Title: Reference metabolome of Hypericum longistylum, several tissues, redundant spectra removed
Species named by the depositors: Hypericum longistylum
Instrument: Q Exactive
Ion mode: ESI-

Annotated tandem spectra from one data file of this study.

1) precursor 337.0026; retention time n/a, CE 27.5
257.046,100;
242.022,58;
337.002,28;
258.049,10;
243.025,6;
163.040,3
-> Ion C14H9O8S-, likely [M-H]- of C14H10O8S; structure open. (p = 0.98).
Fragment ions: 337.002 precursor | 257.046 C14H9O5- loss of SO3

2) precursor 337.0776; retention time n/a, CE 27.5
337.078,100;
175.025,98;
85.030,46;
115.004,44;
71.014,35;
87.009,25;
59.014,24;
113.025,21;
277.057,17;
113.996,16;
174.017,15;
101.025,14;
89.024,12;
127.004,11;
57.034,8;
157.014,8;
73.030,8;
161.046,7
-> Composition C12H17O11-; not identified further. (p = 1.00).
Fragment ions: 337.078 precursor | 277.057 C10H13O9- loss of C2H4O2 | 175.025 C6H7O6- | 174.017 C6H6O6-• | 161.046 C6H9O5- | 157.014 C6H5O5- | 127.004 C5H3O4- | 115.004 C4H3O4- | 113.996 C4H2O4-• | 113.025 C5H5O3- | 101.025 C4H5O3- | 89.024 C3H5O3- | 87.009 C3H3O3- | 85.030 C4H5O2- | 73.030 C3H5O2- | 71.014 C3H3O2- | 59.014 C2H3O2- | 57.034 C3H5O-

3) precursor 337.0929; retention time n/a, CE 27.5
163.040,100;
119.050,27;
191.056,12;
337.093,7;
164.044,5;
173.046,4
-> [M-H]-, C16H18O8, O=C(C=Cc1ccc(O)cc1)OC1CC(O)(C(=O)O)CC(O)C1O, 1,3,4-trihydroxy-5-[(E)-3-(4-hydroxyphenyl)prop-2-enoyl]oxycyclohexane-1-carboxylic acid [level 2]. Compound class: Organic oxygen compounds / Organooxygen compounds.
Fragment ions: 337.093 precursor | 191.056 C7H11O6- quinate | 173.046 C7H9O5- from *C1CC(O)(C(=O)O)CC(O)C1O | 163.040 C9H7O3- coumarate | 119.050 C8H7O- from *C=Cc1ccc(O)cc1

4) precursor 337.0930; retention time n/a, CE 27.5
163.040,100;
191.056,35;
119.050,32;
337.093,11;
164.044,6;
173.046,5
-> [M-H]-, C16H18O8, O=C(C=Cc1ccc(O)cc1)OC1CC(O)(C(=O)O)CC(O)C1O, 1,3,4-trihydroxy-5-[(E)-3-(4-hydroxyphenyl)prop-2-enoyl]oxycyclohexane-1-carboxylic acid [level 2]. Compound class: Organooxygen compounds.
Fragment ions: 337.093 precursor | 191.056 C7H11O6- quinate | 173.046 C7H9O5- from *C1CC(O)(C(=O)O)CC(O)C1O | 163.040 C9H7O3- coumarate | 119.050 C8H7O- from *C=Cc1ccc(O)cc1

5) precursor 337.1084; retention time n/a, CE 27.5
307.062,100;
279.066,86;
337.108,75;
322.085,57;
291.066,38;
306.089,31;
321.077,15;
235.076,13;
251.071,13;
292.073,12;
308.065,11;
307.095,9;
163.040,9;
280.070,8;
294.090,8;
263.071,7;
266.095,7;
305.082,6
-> Ion C20H17O5-, likely [M-H]- of C20H18O5; structure open. (p = 0.99).
Fragment ions: 337.108 precursor | 322.085 C19H14O5-• | 321.077 C19H13O5- loss of CH4 | 307.062 C18H11O5- loss of C2H6 | 306.089 C19H14O4-• | 305.082 C19H13O4- loss of CH4O | 291.066 C18H11O4- loss of C2H6O | 279.066 C17H11O4- loss of C3H6O | 263.071 C17H11O3- loss of C3H6O2 | 251.071 C16H11O3- loss of C4H6O2 | 235.076 C16H11O2- | 163.040 C9H7O3-
